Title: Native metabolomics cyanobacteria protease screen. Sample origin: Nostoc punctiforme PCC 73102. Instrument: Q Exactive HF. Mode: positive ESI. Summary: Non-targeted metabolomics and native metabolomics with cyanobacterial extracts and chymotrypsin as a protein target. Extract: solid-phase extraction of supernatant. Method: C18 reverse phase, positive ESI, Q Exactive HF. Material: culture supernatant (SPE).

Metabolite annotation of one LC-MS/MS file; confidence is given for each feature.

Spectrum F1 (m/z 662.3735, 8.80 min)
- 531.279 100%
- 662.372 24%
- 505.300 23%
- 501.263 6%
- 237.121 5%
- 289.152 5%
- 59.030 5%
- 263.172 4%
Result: No confident match or formula.

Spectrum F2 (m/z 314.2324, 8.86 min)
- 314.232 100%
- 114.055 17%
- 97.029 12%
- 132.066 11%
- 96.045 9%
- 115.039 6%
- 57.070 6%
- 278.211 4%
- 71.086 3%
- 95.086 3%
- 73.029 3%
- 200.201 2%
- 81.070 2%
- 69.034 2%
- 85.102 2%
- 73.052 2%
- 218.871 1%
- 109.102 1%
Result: The ion is C17H32NO4+.
Assigned peaks: 57.070 C4H9+; 69.034 C4H5O+; 71.086 C5H11+; 73.029 C3H5O2+; 81.070 C6H9+; 85.102 C6H13+; 95.086 C7H11+; 96.045 C5H6NO+; 97.029 C5H5O2+; 109.102 C8H13+; 114.055 C5H8NO2+; 115.039 C5H7O3+ (C12H25NO lost); 132.066 C5H10NO3+ (C12H22O lost); 200.201 C12H26NO+ (C5H6O3 lost); 314.232 C17H32NO4+ (precursor)

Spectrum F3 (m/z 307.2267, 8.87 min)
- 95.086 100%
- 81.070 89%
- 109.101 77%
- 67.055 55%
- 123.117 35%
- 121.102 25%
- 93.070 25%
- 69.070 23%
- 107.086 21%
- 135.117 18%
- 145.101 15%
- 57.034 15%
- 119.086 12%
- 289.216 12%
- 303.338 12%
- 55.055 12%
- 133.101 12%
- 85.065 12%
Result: The ion is C19H31O3+.
Assigned peaks: 55.055 C4H7+; 57.034 C3H5O+; 67.055 C5H7+; 69.070 C5H9+; 81.070 C6H9+; 85.065 C5H9O+; 93.070 C7H9+; 95.086 C7H11+; 107.086 C8H11+; 109.101 C8H13+ (C11H18O3 lost); 119.086 C9H11+ (C10H20O3 lost); 121.102 C9H13+ (C10H18O3 lost); 123.117 C9H15+ (C10H16O3 lost); 133.101 C10H13+ (C9H18O3 lost); 135.117 C10H15+ (C9H16O3 lost); 145.101 C11H13+ (C8H18O3 lost)

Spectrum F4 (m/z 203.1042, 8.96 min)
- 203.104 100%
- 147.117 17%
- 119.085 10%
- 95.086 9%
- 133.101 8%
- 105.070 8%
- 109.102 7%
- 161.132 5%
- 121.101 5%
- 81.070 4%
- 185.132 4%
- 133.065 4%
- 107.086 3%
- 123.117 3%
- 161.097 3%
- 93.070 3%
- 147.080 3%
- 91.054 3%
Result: The ion is C11H16NaO2+.
Assigned peaks: 81.070 C6H9+ (C5H7NaO2 lost); 91.054 C7H7+ (C4H9NaO2 lost); 93.070 C7H9+ (C4H7NaO2 lost); 95.086 C7H11+ (C4H5NaO2 lost); 105.070 C8H9+ (C3H7NaO2 lost); 107.086 C8H11+ (C3H5NaO2 lost); 109.102 C8H13+ (C3H3NaO2 lost); 119.085 C9H11+ (C2H5NaO2 lost); 121.101 C9H13+ (C2H3NaO2 lost); 123.117 C9H15+ (C2HNaO2 lost); 133.065 C9H9O+ (C2H7NaO lost); 133.101 C10H13+ (CH3NaO2 lost); 147.080 C10H11O+ (CH5NaO lost); 161.097 C11H13O+ (H3NaO lost); 203.104 C11H16NaO2+ (precursor)

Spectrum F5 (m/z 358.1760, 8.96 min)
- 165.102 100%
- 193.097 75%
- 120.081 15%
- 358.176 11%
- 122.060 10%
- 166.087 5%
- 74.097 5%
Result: Tentative composition C19H24N3O4+.
Assigned peaks: 74.097 C4H12N+; 120.081 C8H10N+; 122.060 C7H8NO+; 165.102 C9H13N2O+ (C10H11NO3 lost); 166.087 C9H12NO2+ (C10H12N2O2 lost); 193.097 C10H13N2O2+ (C9H11NO2 lost); 358.176 C19H24N3O4+ (precursor)

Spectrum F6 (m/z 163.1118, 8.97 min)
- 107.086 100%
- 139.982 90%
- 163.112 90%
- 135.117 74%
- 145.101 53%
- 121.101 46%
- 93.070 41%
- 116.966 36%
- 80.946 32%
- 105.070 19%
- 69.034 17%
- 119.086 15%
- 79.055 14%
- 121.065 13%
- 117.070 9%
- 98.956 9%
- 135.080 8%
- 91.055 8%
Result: The ion is C11H15O+.
Assigned peaks: 69.034 C4H5O+ (C7H10 lost); 79.055 C6H7+ (C5H8O lost); 91.055 C7H7+ (C4H8O lost); 93.070 C7H9+ (C4H6O lost); 105.070 C8H9+ (C3H6O lost); 107.086 C8H11+ (C3H4O lost); 117.070 C9H9+ (C2H6O lost); 119.086 C9H11+ (C2H4O lost); 121.065 C8H9O+ (C3H6 lost); 121.101 C9H13+ (C2H2O lost); 135.080 C9H11O+ (C2H4 lost); 135.117 C10H15+ (CO lost); 145.101 C11H13+ (H2O lost); 163.112 C11H15O+ (precursor)

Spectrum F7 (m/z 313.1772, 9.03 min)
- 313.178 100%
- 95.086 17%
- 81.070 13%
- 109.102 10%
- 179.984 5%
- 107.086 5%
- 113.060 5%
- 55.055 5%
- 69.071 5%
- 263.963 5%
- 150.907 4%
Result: The ion is C18H26NaO3+. This ion alone may not settle the call.
Assigned peaks: 55.055 C4H7+; 69.071 C5H9+; 81.070 C6H9+; 95.086 C7H11+; 107.086 C8H11+; 109.102 C8H13+; 113.060 C6H9O2+; 313.178 C18H26NaO3+ (precursor)

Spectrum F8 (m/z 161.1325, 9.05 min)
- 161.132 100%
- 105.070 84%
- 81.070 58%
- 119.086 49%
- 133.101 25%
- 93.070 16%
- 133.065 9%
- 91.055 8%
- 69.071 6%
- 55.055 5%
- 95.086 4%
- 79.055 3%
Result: The ion is C12H17+.
Assigned peaks: 55.055 C4H7+ (C8H10 lost); 69.071 C5H9+ (C7H8 lost); 79.055 C6H7+ (C6H10 lost); 81.070 C6H9+ (C6H8 lost); 91.055 C7H7+ (C5H10 lost); 93.070 C7H9+ (C5H8 lost); 95.086 C7H11+ (C5H6 lost); 105.070 C8H9+ (C4H8 lost); 119.086 C9H11+ (C3H6 lost); 133.101 C10H13+ (C2H4 lost); 161.132 C12H17+ (precursor)

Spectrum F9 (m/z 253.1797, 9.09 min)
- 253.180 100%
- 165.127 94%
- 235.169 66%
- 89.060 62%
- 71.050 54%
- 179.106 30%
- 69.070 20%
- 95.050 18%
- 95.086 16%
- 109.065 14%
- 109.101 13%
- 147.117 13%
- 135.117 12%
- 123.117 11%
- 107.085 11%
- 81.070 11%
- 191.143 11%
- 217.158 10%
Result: Ion C15H25O3+, likely [M+H]+ of C15H24O3; structure open.
Assigned peaks: 69.070 C5H9+ (C10H16O3 lost); 71.050 C4H7O+ (C11H18O2 lost); 81.070 C6H9+ (C9H16O3 lost); 95.050 C6H7O+ (C9H18O2 lost); 95.086 C7H11+ (C8H14O3 lost); 107.085 C8H11+ (C7H14O3 lost); 109.065 C7H9O+ (C8H16O2 lost); 109.101 C8H13+ (C7H12O3 lost); 123.117 C9H15+ (C6H10O3 lost); 135.117 C10H15+ (C5H10O3 lost); 147.117 C11H15+ (C4H10O3 lost); 165.127 C11H17O+ (C4H8O2 lost); 179.106 C11H15O2+ (C4H10O lost); 191.143 C13H19O+ (C2H6O2 lost); 235.169 C15H23O2+ (H2O lost); 253.180 C15H25O3+ (precursor)

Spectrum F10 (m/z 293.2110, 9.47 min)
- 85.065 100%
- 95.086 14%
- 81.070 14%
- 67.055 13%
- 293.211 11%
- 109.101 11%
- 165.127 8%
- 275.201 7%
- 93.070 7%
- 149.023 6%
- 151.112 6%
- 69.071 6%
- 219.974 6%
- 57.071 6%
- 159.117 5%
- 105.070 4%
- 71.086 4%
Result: The ion is C18H29O3+.
Assigned peaks: 57.071 C4H9+; 67.055 C5H7+; 69.071 C5H9+; 71.086 C5H11+; 81.070 C6H9+; 85.065 C5H9O+; 93.070 C7H9+; 95.086 C7H11+ (C11H18O3 lost); 105.070 C8H9+ (C10H20O3 lost); 109.101 C8H13+ (C10H16O3 lost); 151.112 C10H15O+ (C8H14O2 lost); 159.117 C12H15+ (C6H14O3 lost); 165.127 C11H17O+ (C7H12O2 lost); 275.201 C18H27O2+ (H2O lost); 293.211 C18H29O3+ (precursor)

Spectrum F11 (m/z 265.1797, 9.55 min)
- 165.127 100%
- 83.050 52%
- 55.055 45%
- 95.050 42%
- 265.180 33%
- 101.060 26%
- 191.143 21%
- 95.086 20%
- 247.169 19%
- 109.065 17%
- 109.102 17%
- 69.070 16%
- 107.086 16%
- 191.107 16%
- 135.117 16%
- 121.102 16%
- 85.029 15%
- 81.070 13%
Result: The ion is C16H25O3+.
Assigned peaks: 55.055 C4H7+; 69.070 C5H9+ (C11H16O3 lost); 81.070 C6H9+ (C10H16O3 lost); 83.050 C5H7O+ (C11H18O2 lost); 85.029 C4H5O2+ (C12H20O lost); 95.050 C6H7O+ (C10H18O2 lost); 95.086 C7H11+ (C9H14O3 lost); 101.060 C5H9O2+ (C11H16O lost); 107.086 C8H11+ (C8H14O3 lost); 109.065 C7H9O+ (C9H16O2 lost); 109.102 C8H13+ (C8H12O3 lost); 121.102 C9H13+ (C7H12O3 lost); 135.117 C10H15+ (C6H10O3 lost); 165.127 C11H17O+ (C5H8O2 lost); 191.107 C12H15O2+ (C4H10O lost); 191.143 C13H19O+ (C3H6O2 lost); 247.169 C16H23O2+ (H2O lost); 265.180 C16H25O3+ (precursor)

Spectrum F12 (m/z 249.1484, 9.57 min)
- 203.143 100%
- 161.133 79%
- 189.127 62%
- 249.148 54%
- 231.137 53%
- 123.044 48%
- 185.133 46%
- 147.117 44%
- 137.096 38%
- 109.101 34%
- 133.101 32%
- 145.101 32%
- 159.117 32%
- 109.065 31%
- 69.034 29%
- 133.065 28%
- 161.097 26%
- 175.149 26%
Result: Ion C15H21O3+, likely [M+H]+ of C15H20O3; structure open. Likely class: Prenol lipids.
Assigned peaks: 69.034 C4H5O+ (C11H16O2 lost); 109.065 C7H9O+ (C8H12O2 lost); 109.101 C8H13+ (C7H8O3 lost); 123.044 C7H7O2+ (C8H14O lost); 133.065 C9H9O+ (C6H12O2 lost); 133.101 C10H13+ (C5H8O3 lost); 137.096 C9H13O+ (C6H8O2 lost); 145.101 C11H13+ (C4H8O3 lost); 147.117 C11H15+ (C4H6O3 lost); 159.117 C12H15+ (C3H6O3 lost); 161.097 C11H13O+ (C4H8O2 lost); 161.133 C12H17+ (C3H4O3 lost); 175.149 C13H19+ (C2H2O3 lost); 185.133 C14H17+ (CH2O2 + H2O lost); 189.127 C13H17O+ (C2H4O2 lost); 203.143 C14H19O+ (CH2O2 lost); 249.148 C15H21O3+ (precursor)
